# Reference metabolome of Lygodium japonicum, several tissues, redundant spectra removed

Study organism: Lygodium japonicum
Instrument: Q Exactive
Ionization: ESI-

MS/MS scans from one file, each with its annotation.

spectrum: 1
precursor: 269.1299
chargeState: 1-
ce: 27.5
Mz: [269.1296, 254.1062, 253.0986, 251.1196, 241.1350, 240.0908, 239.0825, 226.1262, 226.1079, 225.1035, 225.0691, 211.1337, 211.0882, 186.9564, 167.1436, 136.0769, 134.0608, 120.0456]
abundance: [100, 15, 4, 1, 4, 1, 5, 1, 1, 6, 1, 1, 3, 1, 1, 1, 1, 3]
ann: ["C16H17N2O2- (precursor)", "C15H14N2O2-•", "C15H13N2O2- (loss of CH4)", "C16H15N2O- (loss of H2O)", "C15H17N2O- (loss of CO)", null, "C14H11N2O2- (loss of C2H6)", null, null, "C14H13N2O- (loss of C2H4O)", null, null, "C13H11N2O- (loss of C3H6O)", null, null, "C8H10NO-", "C8H8NO-", "C7H6NO-"]
Annotation: Ion C16H17N2O2-, likely [M-H]- of C16H18N2O2; structure open.

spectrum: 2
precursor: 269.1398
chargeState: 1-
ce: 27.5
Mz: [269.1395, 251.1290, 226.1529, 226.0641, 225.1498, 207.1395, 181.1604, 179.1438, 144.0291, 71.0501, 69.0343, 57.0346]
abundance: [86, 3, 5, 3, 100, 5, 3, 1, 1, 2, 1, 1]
ann: ["C14H21O5- (precursor)", null, null, null, "C13H21O3- (loss of CO2)", "C13H19O2- (loss of CH2O3)", null, null, null, null, null, null]
Annotation: Ion C14H21O5-, likely [M-H]- of C14H22O5; structure open.
Structure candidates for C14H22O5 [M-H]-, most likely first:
  O=C(O)C(O)C(C(=O)O)C12CCCCC1CCCC2, p=0.07
  not listed, p=0.93

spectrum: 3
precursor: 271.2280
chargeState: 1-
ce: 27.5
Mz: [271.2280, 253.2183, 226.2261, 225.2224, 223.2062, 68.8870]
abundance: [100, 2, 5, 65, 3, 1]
ann: ["C16H31O3- (precursor)", null, null, "C15H29O- (loss of CH2O2)", null, null]
Annotation: Ion formula C16H31O3-; adduct and structure open. Likely class: Fatty Acyls.

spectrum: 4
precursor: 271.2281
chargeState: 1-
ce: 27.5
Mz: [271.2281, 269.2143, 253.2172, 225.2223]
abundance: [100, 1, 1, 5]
ann: ["C16H31O3- (precursor)", null, "C16H29O2- (loss of H2O)", "C15H29O- (loss of CH2O2)"]
Annotation: Ion formula C16H31O3-; adduct and structure open. Likely class: Fatty Acyls.

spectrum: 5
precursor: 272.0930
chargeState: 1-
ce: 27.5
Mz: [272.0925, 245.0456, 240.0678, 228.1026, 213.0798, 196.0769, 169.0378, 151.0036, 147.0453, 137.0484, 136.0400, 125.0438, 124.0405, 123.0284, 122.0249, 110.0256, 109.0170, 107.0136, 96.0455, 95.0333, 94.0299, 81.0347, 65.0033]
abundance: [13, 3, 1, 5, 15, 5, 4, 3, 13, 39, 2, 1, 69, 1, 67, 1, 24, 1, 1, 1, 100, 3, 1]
ann: ["C15H14NO4- (precursor)", null, null, null, "C13H11NO2-•", "C13H10NO- (loss of C2H4O3)", null, null, "C9H7O2-", "C7H7NO2-•", null, null, "C6H6NO2-", null, "C6H4NO2-", null, "C5H3NO2-•", null, null, null, "C5H4NO-", null, null]
Annotation: Ion C15H14NO4-, likely [M-H]- of C15H15NO4; structure open.

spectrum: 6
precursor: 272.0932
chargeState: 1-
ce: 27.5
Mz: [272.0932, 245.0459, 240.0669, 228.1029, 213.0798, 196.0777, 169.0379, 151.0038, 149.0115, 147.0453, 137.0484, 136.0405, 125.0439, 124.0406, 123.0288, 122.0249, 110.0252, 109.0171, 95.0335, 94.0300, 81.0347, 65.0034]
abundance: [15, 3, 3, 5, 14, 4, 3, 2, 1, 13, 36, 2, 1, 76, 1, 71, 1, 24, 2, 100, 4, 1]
ann: ["C15H14NO4- (precursor)", null, null, "C14H14NO2- (loss of CO2)", "C13H11NO2-•", "C13H10NO- (loss of C2H4O3)", null, null, null, "C9H7O2-", "C7H7NO2-•", null, null, "C6H6NO2-", null, "C6H4NO2-", null, "C5H3NO2-•", null, "C5H4NO-", null, null]
Annotation: Ion C15H14NO4-, likely [M-H]- of C15H15NO4; structure open.

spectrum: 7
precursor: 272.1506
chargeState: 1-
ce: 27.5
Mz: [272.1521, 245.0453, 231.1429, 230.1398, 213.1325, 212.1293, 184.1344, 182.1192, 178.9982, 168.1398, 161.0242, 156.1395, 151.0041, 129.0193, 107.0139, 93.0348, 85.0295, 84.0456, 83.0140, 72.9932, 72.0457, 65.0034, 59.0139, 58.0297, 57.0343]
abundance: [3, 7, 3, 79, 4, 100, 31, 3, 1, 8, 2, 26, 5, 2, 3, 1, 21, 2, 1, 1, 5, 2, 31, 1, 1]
ann: ["C13H22NO5- (precursor)", null, null, "C11H20NO4- (loss of C2H2O)", null, "C11H18NO3- (loss of C2H4O2)", "C10H18NO2- (loss of C3H4O3)", null, null, "C10H18NO-", null, "C9H18NO-", null, null, null, null, "C4H5O2-", null, null, null, "C3H6NO-", null, "C2H3O2-", null, null]
Annotation: Ion formula C13H22NO5-; adduct and structure open.

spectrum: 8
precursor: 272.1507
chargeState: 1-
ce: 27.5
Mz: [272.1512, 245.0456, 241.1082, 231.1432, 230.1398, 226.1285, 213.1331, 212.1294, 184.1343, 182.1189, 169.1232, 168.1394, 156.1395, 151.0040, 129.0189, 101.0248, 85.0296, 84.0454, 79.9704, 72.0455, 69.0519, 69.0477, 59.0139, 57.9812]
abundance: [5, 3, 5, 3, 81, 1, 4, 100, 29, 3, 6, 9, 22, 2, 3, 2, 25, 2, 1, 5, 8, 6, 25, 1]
ann: ["C13H22NO5- (precursor)", null, "C12H17O5- (loss of CH5N)", null, "C11H20NO4- (loss of C2H2O)", null, null, "C11H18NO3- (loss of C2H4O2)", "C10H18NO2- (loss of C3H4O3)", null, "C10H17O2-", "C10H18NO-", "C9H18NO-", null, null, null, "C4H5O2-", null, null, "C3H6NO-", null, null, "C2H3O2-", null]
Annotation: Ion formula C13H22NO5-; adduct and structure open.
